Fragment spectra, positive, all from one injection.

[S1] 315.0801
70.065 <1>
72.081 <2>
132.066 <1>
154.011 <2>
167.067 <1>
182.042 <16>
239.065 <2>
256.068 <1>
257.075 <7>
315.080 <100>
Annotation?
Putatively EDTA (C10H16N2O8, [M+Na]+): O=C(O)CN(CCN(CC(=O)O)CC(=O)O)CC(=O)O. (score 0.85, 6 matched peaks). Elutes at 243 s. Collision energy 35.
Fragment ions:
  72.081 = C4H10N+
  154.011 = C4H5NNaO4+
  182.042 = C6H9NNaO4+
  239.065 = C8H12N2NaO5+ (C2H4O3 lost)
  257.075 = C8H14N2NaO6+ (C2H2O2 lost)
  315.080 = C10H16N2NaO8+ (precursor)

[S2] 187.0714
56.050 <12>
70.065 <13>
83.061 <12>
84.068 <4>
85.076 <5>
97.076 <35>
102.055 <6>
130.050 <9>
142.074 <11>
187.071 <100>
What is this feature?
The ion is C7H11N2O4+. Confidence 0.99. Elutes at 243 s. Collision energy 35.
Fragment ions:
  56.050 = C3H6N+
  70.065 = C4H8N+
  83.061 = C4H7N2+
  85.076 = C4H9N2+
  97.076 = C5H9N2+ (C2H2O4 lost)
  102.055 = C4H8NO2+ (C3H3NO2 lost)
  130.050 = C5H8NO3+ (C2H3NO lost)
  187.071 = C7H11N2O4+ (precursor)

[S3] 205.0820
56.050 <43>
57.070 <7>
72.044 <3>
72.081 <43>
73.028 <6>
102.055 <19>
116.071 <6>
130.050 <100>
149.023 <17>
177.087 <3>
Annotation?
Ion C7H13N2O5+, likely [M+H]+ of C7H12N2O5; structure open. Class: Carboxylic acids and derivatives. Confidence 0.92. Elutes at 244 s. Collision energy 35.
Structure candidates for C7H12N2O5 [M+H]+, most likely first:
  O=CN(CCNCC(=O)O)CC(=O)O (in silico) 0.18
  glycyl-glutamate, NCC(=O)NC(CCC(=O)O)C(=O)O 0.04
  other 0.78
Fragment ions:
  56.050 = C3H6N+
  57.070 = C4H9+
  72.081 = C4H10N+
  73.028 = C3H5O2+
  102.055 = C4H8NO2+
  116.071 = C5H10NO2+ (C2H3NO3 lost)
  130.050 = C5H8NO3+ (C2H5NO2 lost)

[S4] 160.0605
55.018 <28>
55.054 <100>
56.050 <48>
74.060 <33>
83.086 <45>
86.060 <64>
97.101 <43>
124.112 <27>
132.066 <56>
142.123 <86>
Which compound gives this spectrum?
The ion is C6H10NO4+. May be an in-source fragment. Confidence 0.96. Elutes at 245 s. Collision energy 35.
Fragment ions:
  55.018 = C3H3O+
  55.054 = C4H7+
  56.050 = C3H6N+
  74.060 = C3H8NO+ (C3H2O3 lost)
  86.060 = C4H8NO+ (C2H2O3 lost)
  132.066 = C5H10NO3+ (CO lost)

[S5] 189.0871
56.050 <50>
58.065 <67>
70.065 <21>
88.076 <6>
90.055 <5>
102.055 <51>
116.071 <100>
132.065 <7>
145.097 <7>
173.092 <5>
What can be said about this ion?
The ion is C7H13N2O4+. Confidence 0.98. Elutes at 245 s. Collision energy 35.
Fragment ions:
  56.050 = C3H6N+
  58.065 = C3H8N+
  70.065 = C4H8N+
  88.076 = C4H10NO+
  90.055 = C3H8NO2+ (C4H5NO2 lost)
  102.055 = C4H8NO2+ (C3H5NO2 lost)
  116.071 = C5H10NO2+ (C2H3NO2 lost)
  132.065 = C5H10NO3+ (C2H3NO lost)
  145.097 = C6H13N2O2+ (CO2 lost)

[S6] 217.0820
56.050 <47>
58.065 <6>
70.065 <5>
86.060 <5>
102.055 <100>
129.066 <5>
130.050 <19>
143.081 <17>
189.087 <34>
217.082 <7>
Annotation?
Ion C8H13N2O5+, likely [M+H]+ of C8H12N2O5; structure open. Class: Carboxylic acids and derivatives. Confidence 0.80. Elutes at 245 s. Collision energy 35.
Structure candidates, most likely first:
  2-[4-(carboxymethyl)-3-oxopiperazin-1-yl]acetic acid, O=C(O)CN1CCN(CC(=O)O)C(=O)C1 as [M+H]+ 0.29
  Ethylenediaminetriacetic acid, O=C(O)CNCCN(CC(=O)O)CC(=O)O as [M+H-H2O]+ 0.18
  other 0.53
Fragment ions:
  56.050 = C3H6N+
  58.065 = C3H8N+
  70.065 = C4H8N+
  86.060 = C4H8NO+
  102.055 = C4H8NO2+
  129.066 = C5H9N2O2+ (C3H4O3 lost)
  130.050 = C5H8NO3+ (C3H5NO2 lost)
  143.081 = C6H11N2O2+ (C2H2O3 lost)
  189.087 = C7H13N2O4+ (CO lost)
  217.082 = C8H13N2O5+ (precursor)

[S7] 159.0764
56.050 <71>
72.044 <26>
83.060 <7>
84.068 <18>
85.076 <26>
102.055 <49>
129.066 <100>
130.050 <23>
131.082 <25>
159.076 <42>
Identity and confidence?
The ion is C6H11N2O3+. Confidence 0.99. Elutes at 246 s. Collision energy 35.
Structure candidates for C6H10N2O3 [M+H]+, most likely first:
  2-(2-oxopiperazin-1-yl)acetic acid, O=C(O)CN1CCNCC1=O 0.14
  other 0.86
Fragment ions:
  56.050 = C3H6N+
  72.044 = C3H6NO+ (C3H5NO2 lost)
  83.060 = C4H7N2+ (C2H4O3 lost)
  85.076 = C4H9N2+ (C2H2O3 lost)
  102.055 = C4H8NO2+ (C2H3NO lost)
  129.066 = C5H9N2O2+ (CH2O lost)
  130.050 = C5H8NO3+ (CH3N lost)
  131.082 = C5H11N2O2+ (CO lost)
  159.076 = C6H11N2O3+ (precursor)

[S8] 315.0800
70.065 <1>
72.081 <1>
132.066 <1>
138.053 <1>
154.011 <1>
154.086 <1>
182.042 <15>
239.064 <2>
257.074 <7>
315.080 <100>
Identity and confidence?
Level 2: EDTA | C10H16N2O8 | [M+Na]+ | O=C(O)CN(CCN(CC(=O)O)CC(=O)O)CC(=O)O. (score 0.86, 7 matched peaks). Elutes at 246 s. Collision energy 35.
Fragment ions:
  72.081 = C4H10N+
  138.053 = C5H9NNaO2+
  154.011 = C4H5NNaO4+
  182.042 = C6H9NNaO4+
  239.064 = C8H12N2NaO5+ (C2H4O3 lost)
  257.074 = C8H14N2NaO6+ (C2H2O2 lost)
  315.080 = C10H16N2NaO8+ (precursor)

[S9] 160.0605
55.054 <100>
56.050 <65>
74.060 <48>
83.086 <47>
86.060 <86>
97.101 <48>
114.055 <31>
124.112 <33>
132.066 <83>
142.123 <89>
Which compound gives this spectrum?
The ion is C6H10NO4+. May be an in-source fragment. Confidence 0.96. Elutes at 248 s. Collision energy 35.
Fragment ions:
  55.054 = C4H7+
  56.050 = C3H6N+
  74.060 = C3H8NO+ (C3H2O3 lost)
  86.060 = C4H8NO+ (C2H2O3 lost)
  114.055 = C5H8NO2+ (CH2O2 lost)
  132.066 = C5H10NO3+ (CO lost)

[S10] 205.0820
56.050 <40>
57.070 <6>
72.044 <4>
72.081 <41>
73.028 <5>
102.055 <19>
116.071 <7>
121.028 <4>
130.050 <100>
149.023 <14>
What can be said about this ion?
Ion C7H13N2O5+, likely [M+H]+ of C7H12N2O5; structure open. Class: Carboxylic acids and derivatives. Confidence 0.92. Elutes at 248 s. Collision energy 35.
Structure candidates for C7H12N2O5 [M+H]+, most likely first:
  O=CN(CCNCC(=O)O)CC(=O)O (in silico) 0.18
  glycyl-glutamate, NCC(=O)NC(CCC(=O)O)C(=O)O 0.04
  other 0.78
Fragment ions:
  56.050 = C3H6N+
  57.070 = C4H9+
  72.081 = C4H10N+
  73.028 = C3H5O2+
  102.055 = C4H8NO2+
  116.071 = C5H10NO2+ (C2H3NO3 lost)
  130.050 = C5H8NO3+ (C2H5NO2 lost)

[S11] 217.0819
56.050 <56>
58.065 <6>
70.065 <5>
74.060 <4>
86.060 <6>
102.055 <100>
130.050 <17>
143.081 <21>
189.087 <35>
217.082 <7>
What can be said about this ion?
Ion C8H13N2O5+, likely [M+H]+ of C8H12N2O5; structure open. Confidence 0.80. Elutes at 248 s. Collision energy 35.
Structure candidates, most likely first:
  2-[4-(carboxymethyl)-3-oxopiperazin-1-yl]acetic acid, O=C(O)CN1CCN(CC(=O)O)C(=O)C1 as [M+H]+ 0.29
  Ethylenediaminetriacetic acid, O=C(O)CNCCN(CC(=O)O)CC(=O)O as [M+H-H2O]+ 0.18
  other 0.53
Fragment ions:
  56.050 = C3H6N+
  58.065 = C3H8N+
  70.065 = C4H8N+
  74.060 = C3H8NO+
  86.060 = C4H8NO+
  102.055 = C4H8NO2+
  130.050 = C5H8NO3+ (C3H5NO2 lost)
  143.081 = C6H11N2O2+ (C2H2O3 lost)
  189.087 = C7H13N2O4+ (CO lost)
  217.082 = C8H13N2O5+ (precursor)

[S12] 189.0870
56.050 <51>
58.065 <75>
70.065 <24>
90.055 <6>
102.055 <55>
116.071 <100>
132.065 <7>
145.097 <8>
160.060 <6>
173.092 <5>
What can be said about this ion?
The ion is C7H13N2O4+. Confidence 0.98. Elutes at 248 s. Collision energy 35.
Fragment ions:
  56.050 = C3H6N+
  58.065 = C3H8N+
  70.065 = C4H8N+
  90.055 = C3H8NO2+ (C4H5NO2 lost)
  102.055 = C4H8NO2+ (C3H5NO2 lost)
  116.071 = C5H10NO2+ (C2H3NO2 lost)
  132.065 = C5H10NO3+ (C2H3NO lost)
  145.097 = C6H13N2O2+ (CO2 lost)
  160.060 = C6H10NO4+ (CH3N lost)

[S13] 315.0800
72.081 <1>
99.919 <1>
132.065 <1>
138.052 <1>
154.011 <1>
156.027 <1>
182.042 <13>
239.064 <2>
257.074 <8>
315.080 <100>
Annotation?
EDTA, C10H16N2O8, [M+Na]+, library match (level 2). SMILES O=C(O)CN(CCN(CC(=O)O)CC(=O)O)CC(=O)O. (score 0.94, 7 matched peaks). Elutes at 249 s. Collision energy 35.
Fragment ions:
  72.081 = C4H10N+
  138.052 = C5H9NNaO2+
  154.011 = C4H5NNaO4+
  156.027 = C4H7NNaO4+
  182.042 = C6H9NNaO4+
  239.064 = C8H12N2NaO5+ (C2H4O3 lost)
  257.074 = C8H14N2NaO6+ (C2H2O2 lost)
  315.080 = C10H16N2NaO8+ (precursor)

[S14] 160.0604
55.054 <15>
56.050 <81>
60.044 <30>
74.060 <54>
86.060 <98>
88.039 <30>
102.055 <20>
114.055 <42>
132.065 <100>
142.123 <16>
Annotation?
The ion is C6H10NO4+. Class: Carboxylic acids and derivatives. May be an in-source fragment. Confidence 1.00. Elutes at 250 s. Collision energy 35.
Fragment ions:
  55.054 = C4H7+
  56.050 = C3H6N+
  60.044 = C2H6NO+
  74.060 = C3H8NO+ (C3H2O3 lost)
  86.060 = C4H8NO+ (C2H2O3 lost)
  88.039 = C3H6NO2+ (C3H4O2 lost)
  102.055 = C4H8NO2+ (C2H2O2 lost)
  114.055 = C5H8NO2+ (CH2O2 lost)
  132.065 = C5H10NO3+ (CO lost)

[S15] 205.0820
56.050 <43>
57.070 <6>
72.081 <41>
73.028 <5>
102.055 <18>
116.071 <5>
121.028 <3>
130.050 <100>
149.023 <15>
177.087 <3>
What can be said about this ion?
Ion C7H13N2O5+, likely [M+H]+ of C7H12N2O5; structure open. Class: Carboxylic acids and derivatives. Confidence 0.92. Elutes at 251 s. Collision energy 35.
Structure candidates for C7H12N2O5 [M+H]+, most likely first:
  O=CN(CCNCC(=O)O)CC(=O)O (in silico) 0.18
  glycyl-glutamate, NCC(=O)NC(CCC(=O)O)C(=O)O 0.04
  other 0.78
Fragment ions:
  56.050 = C3H6N+
  57.070 = C4H9+
  72.081 = C4H10N+
  73.028 = C3H5O2+
  102.055 = C4H8NO2+
  116.071 = C5H10NO2+ (C2H3NO3 lost)
  130.050 = C5H8NO3+ (C2H5NO2 lost)

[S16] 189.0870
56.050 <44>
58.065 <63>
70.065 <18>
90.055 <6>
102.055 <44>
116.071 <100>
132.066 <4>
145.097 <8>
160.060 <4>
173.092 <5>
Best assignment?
The ion is C7H13N2O4+. Confidence 0.98. Elutes at 251 s. Collision energy 35.
Fragment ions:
  56.050 = C3H6N+
  58.065 = C3H8N+
  70.065 = C4H8N+
  90.055 = C3H8NO2+ (C4H5NO2 lost)
  102.055 = C4H8NO2+ (C3H5NO2 lost)
  116.071 = C5H10NO2+ (C2H3NO2 lost)
  132.066 = C5H10NO3+ (C2H3NO lost)
  145.097 = C6H13N2O2+ (CO2 lost)
  160.060 = C6H10NO4+ (CH3N lost)

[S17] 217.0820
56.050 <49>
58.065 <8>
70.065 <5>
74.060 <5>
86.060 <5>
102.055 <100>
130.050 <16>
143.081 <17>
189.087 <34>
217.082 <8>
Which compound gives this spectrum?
Ion C8H13N2O5+, likely [M+H]+ of C8H12N2O5; structure open. Class: Carboxylic acids and derivatives. Confidence 0.80. Elutes at 251 s. Collision energy 35.
Structure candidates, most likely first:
  2-[4-(carboxymethyl)-3-oxopiperazin-1-yl]acetic acid, O=C(O)CN1CCN(CC(=O)O)C(=O)C1 as [M+H]+ 0.29
  Ethylenediaminetriacetic acid, O=C(O)CNCCN(CC(=O)O)CC(=O)O as [M+H-H2O]+ 0.18
  other 0.53
Fragment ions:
  56.050 = C3H6N+
  58.065 = C3H8N+
  70.065 = C4H8N+
  74.060 = C3H8NO+
  86.060 = C4H8NO+
  102.055 = C4H8NO2+
  130.050 = C5H8NO3+ (C3H5NO2 lost)
  143.081 = C6H11N2O2+ (C2H2O3 lost)
  189.087 = C7H13N2O4+ (CO lost)
  217.082 = C8H13N2O5+ (precursor)

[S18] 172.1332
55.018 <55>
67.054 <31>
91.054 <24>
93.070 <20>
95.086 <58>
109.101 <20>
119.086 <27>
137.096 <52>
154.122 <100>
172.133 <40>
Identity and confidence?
Putatively gabapentin (C9H17NO2, [M+H]+): NCC1(CC(=O)O)CCCCC1. Elutes at 252 s. Collision energy 35.
Fragment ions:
  55.018 = C3H3O+
  67.054 = C5H7+
  91.054 = C7H7+ (C2H11NO2 lost)
  93.070 = C7H9+ (C2H9NO2 lost)
  95.086 = C7H11+ (C2H7NO2 lost)
  109.101 = C8H13+ (CH5NO2 lost)
  119.086 = C9H11+ (2 H2O + NH3 lost)
  137.096 = C9H13O+ (H2O + NH3 lost)
  154.122 = C9H16NO+ (H2O lost)
  172.133 = C9H18NO2+ (precursor)

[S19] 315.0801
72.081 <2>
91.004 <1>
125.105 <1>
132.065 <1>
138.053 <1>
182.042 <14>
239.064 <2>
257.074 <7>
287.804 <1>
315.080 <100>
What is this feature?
Level 3: C10H16N2O8 | [M+Na]+ | EDTA or isomer | O=C(O)CN(CCN(CC(=O)O)CC(=O)O)CC(=O)O. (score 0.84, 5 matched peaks). Elutes at 252 s. Collision energy 35.
Fragment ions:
  72.081 = C4H10N+
  138.053 = C5H9NNaO2+
  182.042 = C6H9NNaO4+
  239.064 = C8H12N2NaO5+ (C2H4O3 lost)
  257.074 = C8H14N2NaO6+ (C2H2O2 lost)
  315.080 = C10H16N2NaO8+ (precursor)

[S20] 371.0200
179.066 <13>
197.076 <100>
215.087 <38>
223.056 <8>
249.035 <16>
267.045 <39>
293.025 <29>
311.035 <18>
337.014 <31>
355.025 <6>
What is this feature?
No confident match or formula. Elutes at 253 s. Collision energy 35.

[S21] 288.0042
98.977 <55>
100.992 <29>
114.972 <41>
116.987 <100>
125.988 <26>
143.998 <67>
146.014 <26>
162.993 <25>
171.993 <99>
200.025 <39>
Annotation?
Unknown. Elutes at 253 s. Collision energy 35.

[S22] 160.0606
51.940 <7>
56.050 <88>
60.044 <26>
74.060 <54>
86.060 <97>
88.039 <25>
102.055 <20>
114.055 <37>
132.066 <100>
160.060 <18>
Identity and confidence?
The ion is C6H10NO4+. May be an in-source fragment. Confidence 1.00. Elutes at 253 s. Collision energy 35.
Fragment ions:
  56.050 = C3H6N+
  60.044 = C2H6NO+
  74.060 = C3H8NO+ (C3H2O3 lost)
  86.060 = C4H8NO+ (C2H2O3 lost)
  88.039 = C3H6NO2+ (C3H4O2 lost)
  102.055 = C4H8NO2+ (C2H2O2 lost)
  114.055 = C5H8NO2+ (CH2O2 lost)
  132.066 = C5H10NO3+ (CO lost)
  160.060 = C6H10NO4+ (precursor)

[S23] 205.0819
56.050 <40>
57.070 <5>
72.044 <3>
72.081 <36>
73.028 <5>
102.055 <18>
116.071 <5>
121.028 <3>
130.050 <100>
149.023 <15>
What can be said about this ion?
Ion C7H13N2O5+, likely [M+H]+ of C7H12N2O5; structure open. Class: Carboxylic acids and derivatives. Confidence 0.92. Elutes at 254 s. Collision energy 35.
Structure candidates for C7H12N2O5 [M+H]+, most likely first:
  O=CN(CCNCC(=O)O)CC(=O)O (in silico) 0.18
  glycyl-glutamate, NCC(=O)NC(CCC(=O)O)C(=O)O 0.04
  other 0.78
Fragment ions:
  56.050 = C3H6N+
  57.070 = C4H9+
  72.081 = C4H10N+
  73.028 = C3H5O2+
  102.055 = C4H8NO2+
  116.071 = C5H10NO2+ (C2H3NO3 lost)
  130.050 = C5H8NO3+ (C2H5NO2 lost)

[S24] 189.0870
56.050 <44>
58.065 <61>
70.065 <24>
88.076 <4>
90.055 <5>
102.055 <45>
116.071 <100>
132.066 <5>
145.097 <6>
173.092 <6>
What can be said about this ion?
The ion is C7H13N2O4+. Confidence 0.98. Elutes at 254 s. Collision energy 35.
Fragment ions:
  56.050 = C3H6N+
  58.065 = C3H8N+
  70.065 = C4H8N+
  90.055 = C3H8NO2+ (C4H5NO2 lost)
  102.055 = C4H8NO2+ (C3H5NO2 lost)
  116.071 = C5H10NO2+ (C2H3NO2 lost)
  132.066 = C5H10NO3+ (C2H3NO lost)
  145.097 = C6H13N2O2+ (CO2 lost)

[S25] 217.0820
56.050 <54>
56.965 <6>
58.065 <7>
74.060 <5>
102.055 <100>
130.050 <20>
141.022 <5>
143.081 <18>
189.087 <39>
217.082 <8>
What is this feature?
Ion C8H13N2O5+, likely [M+H]+ of C8H12N2O5; structure open. Class: Carboxylic acids and derivatives. Confidence 0.80. Elutes at 254 s. Collision energy 35.
Structure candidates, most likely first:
  2-[4-(carboxymethyl)-3-oxopiperazin-1-yl]acetic acid, O=C(O)CN1CCN(CC(=O)O)C(=O)C1 as [M+H]+ 0.29
  Ethylenediaminetriacetic acid, O=C(O)CNCCN(CC(=O)O)CC(=O)O as [M+H-H2O]+ 0.18
  other 0.53
Fragment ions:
  56.050 = C3H6N+
  58.065 = C3H8N+
  74.060 = C3H8NO+
  102.055 = C4H8NO2+
  130.050 = C5H8NO3+ (C3H5NO2 lost)
  143.081 = C6H11N2O2+ (C2H2O3 lost)
  189.087 = C7H13N2O4+ (CO lost)
  217.082 = C8H13N2O5+ (precursor)

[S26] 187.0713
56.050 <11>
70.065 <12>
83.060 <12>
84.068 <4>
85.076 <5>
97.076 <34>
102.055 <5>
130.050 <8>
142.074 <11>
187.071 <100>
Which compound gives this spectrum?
The ion is C7H11N2O4+. Class: Carboxylic acids and derivatives. Confidence 0.99. Elutes at 255 s. Collision energy 35.
Fragment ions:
  56.050 = C3H6N+
  70.065 = C4H8N+
  83.060 = C4H7N2+
  85.076 = C4H9N2+
  97.076 = C5H9N2+ (C2H2O4 lost)
  102.055 = C4H8NO2+ (C3H3NO2 lost)
  130.050 = C5H8NO3+ (C2H3NO lost)
  187.071 = C7H11N2O4+ (precursor)

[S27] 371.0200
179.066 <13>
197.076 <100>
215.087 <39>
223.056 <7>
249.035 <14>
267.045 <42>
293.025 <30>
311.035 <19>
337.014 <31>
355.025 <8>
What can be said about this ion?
Not annotated. Elutes at 256 s. Collision energy 35.

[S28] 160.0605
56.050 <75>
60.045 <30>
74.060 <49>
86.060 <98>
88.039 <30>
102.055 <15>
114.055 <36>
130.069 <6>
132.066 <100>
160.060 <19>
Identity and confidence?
The ion is C6H10NO4+. Class: Carboxylic acids and derivatives. May be an in-source fragment. Confidence 1.00. Elutes at 256 s. Collision energy 35.
Fragment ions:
  56.050 = C3H6N+
  60.045 = C2H6NO+
  74.060 = C3H8NO+ (C3H2O3 lost)
  86.060 = C4H8NO+ (C2H2O3 lost)
  88.039 = C3H6NO2+ (C3H4O2 lost)
  102.055 = C4H8NO2+ (C2H2O2 lost)
  114.055 = C5H8NO2+ (CH2O2 lost)
  132.066 = C5H10NO3+ (CO lost)
  160.060 = C6H10NO4+ (precursor)

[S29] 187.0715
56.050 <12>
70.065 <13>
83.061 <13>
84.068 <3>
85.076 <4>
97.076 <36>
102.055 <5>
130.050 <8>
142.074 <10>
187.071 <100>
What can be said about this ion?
The ion is C7H11N2O4+. Confidence 0.99. Elutes at 258 s. Collision energy 35.
Fragment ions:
  56.050 = C3H6N+
  70.065 = C4H8N+
  83.061 = C4H7N2+
  85.076 = C4H9N2+
  97.076 = C5H9N2+ (C2H2O4 lost)
  102.055 = C4H8NO2+ (C3H3NO2 lost)
  130.050 = C5H8NO3+ (C2H3NO lost)
  187.071 = C7H11N2O4+ (precursor)

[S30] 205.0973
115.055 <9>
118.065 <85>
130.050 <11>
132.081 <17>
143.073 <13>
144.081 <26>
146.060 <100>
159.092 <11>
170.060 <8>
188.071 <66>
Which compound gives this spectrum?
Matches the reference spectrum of Tryptophan. Formula C11H12N2O2, ion [M+H]+, structure NC(Cc1c[nH]c2ccccc12)C(=O)O. Elutes at 258 s. Collision energy 35.
Fragment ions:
  115.055 = C9H7+ (C2H6N2O2 lost)
  118.065 = C8H8N+ (piece *c1c[nH]c2ccccc12)
  132.081 = C9H10N+ (piece *Cc1c[nH]c2ccccc12)
  143.073 = C10H9N+•
  144.081 = C10H10N+ (CH3NO2 lost)
  146.060 = C9H8NO+ (C2H5NO lost)
  159.092 = C10H11N2+ tryptophan immonium
  170.060 = C11H8NO+ (H2O + NH3 lost)
  188.071 = C11H10NO2+ (NH3 lost)

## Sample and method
Acquired on: Thermo Orbitrap ID-X tribrid
Run details: run type: pooled QC; material: Blood (plasma); chromatography: Reversed phase; Thermo Accucore C18 (100 2.1mm, 2.6um)
Dataset: Metabolomics of COVID patients
Repository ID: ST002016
